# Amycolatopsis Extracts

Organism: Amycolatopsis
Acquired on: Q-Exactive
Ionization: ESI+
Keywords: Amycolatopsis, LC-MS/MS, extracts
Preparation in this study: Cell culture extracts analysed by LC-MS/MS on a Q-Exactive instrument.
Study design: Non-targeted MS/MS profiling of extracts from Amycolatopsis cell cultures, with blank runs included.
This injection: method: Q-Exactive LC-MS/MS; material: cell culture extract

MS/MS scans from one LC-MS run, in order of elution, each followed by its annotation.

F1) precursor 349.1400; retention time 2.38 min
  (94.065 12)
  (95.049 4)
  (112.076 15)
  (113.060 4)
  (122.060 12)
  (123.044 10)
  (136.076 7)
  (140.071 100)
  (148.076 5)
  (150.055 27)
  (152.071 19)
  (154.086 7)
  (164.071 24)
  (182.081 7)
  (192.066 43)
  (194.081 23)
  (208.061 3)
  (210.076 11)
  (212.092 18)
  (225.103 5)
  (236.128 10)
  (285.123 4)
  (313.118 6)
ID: The ion is C17H21N2O6+.
Peak assignments: 94.065: C6H8N+ | 95.049: C6H7O+ | 112.076: C6H10NO+ | 122.060: C7H8NO+ | 123.044: C7H7O2+ | 136.076: C8H10NO+ | 140.071: C7H10NO2+ | 148.076: C9H10NO+ | 150.055: C8H8NO2+ | 152.071: C8H10NO2+ | 154.086: C8H12NO2+ | 164.071: C9H10NO2+ | 182.081: C9H12NO3+ | 192.066: C10H10NO3+ | 194.081: C10H12NO3+ | 210.076: C10H12NO4+ | 212.092: C10H14NO4+ | 225.103: C14H13N2O+ | 236.128: C13H18NO3+ | 313.118: C17H17N2O4+ (2 H2O lost)

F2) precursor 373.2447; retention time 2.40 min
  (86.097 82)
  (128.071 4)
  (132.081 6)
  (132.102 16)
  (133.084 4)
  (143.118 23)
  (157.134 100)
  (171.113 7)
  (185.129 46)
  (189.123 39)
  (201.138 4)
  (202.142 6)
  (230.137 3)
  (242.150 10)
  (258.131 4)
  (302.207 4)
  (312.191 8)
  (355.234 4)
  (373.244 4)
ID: Likely formula C17H32N4O5 ([M+H]+, ion C17H33N4O5+). Class: Polypeptides.
Peak assignments: 86.097: C5H12N+ | 128.071: C6H10NO2+ | 132.081: C9H10N+ | 132.102: C6H14NO2+ | 143.118: C7H15N2O+ | 157.134: C8H17N2O+ | 171.113: C8H15N2O2+ | 185.129: C9H17N2O2+ | 189.123: C8H17N2O3+ | 242.150: C11H20N3O3+ | 312.191: C15H26N3O4+ (C2H7NO lost) | 373.244: C17H33N4O5+ (precursor)

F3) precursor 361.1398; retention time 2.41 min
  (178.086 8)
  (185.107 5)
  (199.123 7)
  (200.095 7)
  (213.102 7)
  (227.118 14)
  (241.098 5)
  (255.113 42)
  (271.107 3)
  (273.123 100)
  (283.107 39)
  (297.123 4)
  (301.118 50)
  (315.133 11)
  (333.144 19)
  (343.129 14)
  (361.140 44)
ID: Likely formula C18H20N2O6 ([M+H]+, ion C18H21N2O6+).
Peak assignments: 178.086: C10H12NO2+ | 185.107: C12H13N2+ | 199.123: C13H15N2+ | 213.102: C13H13N2O+ | 227.118: C14H15N2O+ | 241.098: C14H13N2O2+ | 255.113: C15H15N2O2+ | 273.123: C15H17N2O3+ (C3H4O3 lost) | 283.107: C16H15N2O3+ (C2H6O3 lost) | 301.118: C16H17N2O4+ (C2H4O2 lost) | 315.133: C17H19N2O4+ (CH2O2 lost) | 333.144: C17H21N2O5+ (CO lost) | 343.129: C18H19N2O5+ (H2O lost) | 361.140: C18H21N2O6+ (precursor)
Candidates for C18H20N2O6 [M+H]+, with the chance of each: CC1=C(CCC(=O)O)C(=Cc2[nH]c(C=O)c(C)c2CCC(=O)O)NC1=O (in silico), p=9% | Cc1c(-c2[nH]c(C=O)c(CCC(=O)O)c2C)[nH]c(C=O)c1CCC(=O)O (in silico), p=3% | Cc1c(C=O)[nH]c(-c2[nH]c(C=O)c(C)c2CCC(=O)O)c1CCC(=O)O (in silico), p=3% | none of these, p=85%

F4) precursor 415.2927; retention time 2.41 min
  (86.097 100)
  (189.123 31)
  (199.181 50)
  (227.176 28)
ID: Likely formula C20H38N4O5 ([M+H]+, ion C20H39N4O5+). Class: Polypeptides.
Peak assignments: 86.097: C5H12N+ | 189.123: C8H17N2O3+ | 199.181: C11H23N2O+ | 227.176: C12H23N2O2+

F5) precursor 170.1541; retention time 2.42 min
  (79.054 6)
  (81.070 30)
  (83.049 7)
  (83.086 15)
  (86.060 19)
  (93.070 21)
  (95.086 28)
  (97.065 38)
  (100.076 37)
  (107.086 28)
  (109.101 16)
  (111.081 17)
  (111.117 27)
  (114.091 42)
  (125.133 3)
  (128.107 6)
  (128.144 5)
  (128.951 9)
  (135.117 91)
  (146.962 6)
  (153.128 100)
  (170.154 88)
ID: The ion is C10H20NO+.
Peak assignments: 79.054: C6H7+ (C4H13NO lost) | 81.070: C6H9+ (C4H11NO lost) | 83.049: C5H7O+ (C5H13N lost) | 83.086: C6H11+ (C4H9NO lost) | 86.060: C4H8NO+ (C6H12 lost) | 93.070: C7H9+ (C3H11NO lost) | 95.086: C7H11+ (C3H9NO lost) | 97.065: C6H9O+ (C4H11N lost) | 100.076: C5H10NO+ (C5H10 lost) | 107.086: C8H11+ (C2H9NO lost) | 109.101: C8H13+ (C2H7NO lost) | 111.081: C7H11O+ (C3H9N lost) | 111.117: C8H15+ (C2H5NO lost) | 114.091: C6H12NO+ (C4H8 lost) | 128.107: C7H14NO+ (C3H6 lost) | 128.144: C8H18N+ (C2H2O lost) | 135.117: C10H15+ (H2O + NH3 lost) | 153.128: C10H17O+ (NH3 lost) | 170.154: C10H20NO+ (precursor)

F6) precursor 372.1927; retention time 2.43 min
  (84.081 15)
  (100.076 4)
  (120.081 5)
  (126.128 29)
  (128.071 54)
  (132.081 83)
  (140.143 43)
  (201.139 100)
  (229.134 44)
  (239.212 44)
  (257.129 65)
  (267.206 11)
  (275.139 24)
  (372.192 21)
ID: Likely formula C20H25N3O4 ([M+H]+, ion C20H26N3O4+). Class: Carboxylic acids and derivatives.
Peak assignments: 84.081: C5H10N+ | 100.076: C5H10NO+ | 120.081: C8H10N+ | 126.128: C8H16N+ | 128.071: C6H10NO2+ | 132.081: C9H10N+ | 140.143: C9H18N+ | 201.139: C13H17N2+ | 229.134: C14H17N2O+ | 257.129: C15H17N2O2+ | 275.139: C15H19N2O3+ (C5H7NO lost) | 372.192: C20H26N3O4+ (precursor)

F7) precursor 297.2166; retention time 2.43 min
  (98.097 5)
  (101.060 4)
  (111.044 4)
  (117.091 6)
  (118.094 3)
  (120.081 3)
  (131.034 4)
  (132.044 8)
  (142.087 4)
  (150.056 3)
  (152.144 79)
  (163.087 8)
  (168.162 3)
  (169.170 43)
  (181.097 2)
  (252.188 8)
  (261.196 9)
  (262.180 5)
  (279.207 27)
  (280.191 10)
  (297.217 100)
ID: The ion is C16H29N2O3+.
Peak assignments: 98.097: C6H12N+ | 101.060: C5H9O2+ | 111.044: C6H7O2+ | 117.091: C6H13O2+ | 132.044: C8H6NO+ | 142.087: C7H12NO2+ | 150.056: C8H8NO2+ | 152.144: C10H18N+ | 163.087: C9H11N2O+ | 169.170: C10H21N2+ | 261.196: C16H25N2O+ (2 H2O lost) | 262.180: C16H24NO2+ (H2O + NH3 lost) | 279.207: C16H27N2O2+ (H2O lost) | 280.191: C16H26NO3+ (NH3 lost) | 297.217: C16H29N2O3+ (precursor)
Candidates for C16H28N2O3 [M+H]+, with the chance of each: O=C(O)CCCCC(=O)NCC1CCCN2CCCCC12, p=10% | none of these, p=90%

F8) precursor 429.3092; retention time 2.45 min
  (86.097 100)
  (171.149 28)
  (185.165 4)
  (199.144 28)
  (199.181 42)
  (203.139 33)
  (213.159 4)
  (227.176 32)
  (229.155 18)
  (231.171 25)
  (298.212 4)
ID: Likely formula C21H40N4O5 ([M+H]+, ion C21H41N4O5+).
Peak assignments: 86.097: C5H12N+ | 171.149: C9H19N2O+ | 185.165: C10H21N2O+ | 199.144: C10H19N2O2+ | 199.181: C11H23N2O+ | 203.139: C9H19N2O3+ | 227.176: C12H23N2O2+ | 229.155: C11H21N2O3+ | 231.171: C11H23N2O3+ | 298.212: C15H28N3O3+

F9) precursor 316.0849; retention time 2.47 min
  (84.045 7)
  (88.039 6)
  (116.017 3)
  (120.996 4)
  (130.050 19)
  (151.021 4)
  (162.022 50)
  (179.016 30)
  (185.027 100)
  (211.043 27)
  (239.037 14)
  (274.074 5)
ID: Likely formula C13H17NO6S ([M+H]+, ion C13H18NO6S+). Class: Carboxylic acids and derivatives.
Peak assignments: 84.045: C4H6NO+ | 88.039: C3H6NO2+ | 130.050: C5H8NO3+ | 162.022: C5H8NO3S+ | 179.016: C9H7O2S+ | 185.027: C8H9O3S+ | 211.043: C10H11O3S+ | 239.037: C11H11O4S+ (C2H7NO2 lost) | 274.074: C11H16NO5S+ (C2H2O lost)

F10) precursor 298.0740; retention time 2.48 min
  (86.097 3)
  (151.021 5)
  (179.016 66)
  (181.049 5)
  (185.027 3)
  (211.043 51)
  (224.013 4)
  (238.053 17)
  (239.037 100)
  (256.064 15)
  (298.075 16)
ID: The ion is C13H16NO5S+. This ion alone may not settle the call.
Peak assignments: 151.021: C8H7OS+ | 179.016: C9H7O2S+ | 181.049: C9H9O4+ | 211.043: C10H11O3S+ (C3H5NO2 lost) | 238.053: C11H12NO3S+ (C2H4O2 lost) | 239.037: C11H11O4S+ (C2H5NO lost) | 256.064: C11H14NO4S+ (C2H2O lost) | 298.075: C13H16NO5S+ (precursor)

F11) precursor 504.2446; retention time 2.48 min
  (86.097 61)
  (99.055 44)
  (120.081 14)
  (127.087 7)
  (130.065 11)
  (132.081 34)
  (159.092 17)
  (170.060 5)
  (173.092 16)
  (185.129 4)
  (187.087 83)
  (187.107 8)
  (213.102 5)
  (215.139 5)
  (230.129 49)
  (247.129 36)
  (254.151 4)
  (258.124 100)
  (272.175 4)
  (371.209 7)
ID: Likely formula C24H33N5O7 ([M+H]+, ion C24H34N5O7+). Class: Polypeptides.
Peak assignments: 86.097: C5H12N+ | 99.055: C4H7N2O+ | 120.081: C8H10N+ | 127.087: C6H11N2O+ | 130.065: C9H8N+ | 132.081: C9H10N+ | 159.092: C10H11N2+ | 170.060: C11H8NO+ | 173.092: C7H13N2O3+ | 185.129: C9H17N2O2+ | 187.087: C11H11N2O+ | 187.107: C8H15N2O3+ | 213.102: C13H13N2O+ | 215.139: C10H19N2O3+ | 230.129: C13H16N3O+ | 247.129: C10H19N2O5+ | 258.124: C14H16N3O2+

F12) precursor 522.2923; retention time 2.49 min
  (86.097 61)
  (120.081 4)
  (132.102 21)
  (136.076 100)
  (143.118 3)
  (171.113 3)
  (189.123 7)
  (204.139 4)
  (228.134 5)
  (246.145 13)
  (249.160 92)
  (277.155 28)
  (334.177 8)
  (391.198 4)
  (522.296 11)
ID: Likely formula C25H39N5O7 ([M+H]+, ion C25H40N5O7+). Class: Polypeptides.
Peak assignments: 86.097: C5H12N+ | 132.102: C6H14NO2+ | 136.076: C8H10NO+ | 189.123: C8H17N2O3+ | 228.134: C10H18N3O3+ | 246.145: C10H20N3O4+ | 249.160: C14H21N2O2+ | 277.155: C15H21N2O3+ | 334.177: C17H24N3O4+ | 522.296: C25H40N5O7+ (precursor)
Candidates for C25H39N5O7 [M+H]+, with the chance of each: CC(C)CC(NC(=O)CNC(=O)CNC(=O)C(CC(C)C)NC(=O)C(N)Cc1ccc(O)cc1)C(=O)O (in silico), p=20% | none of these, p=80%
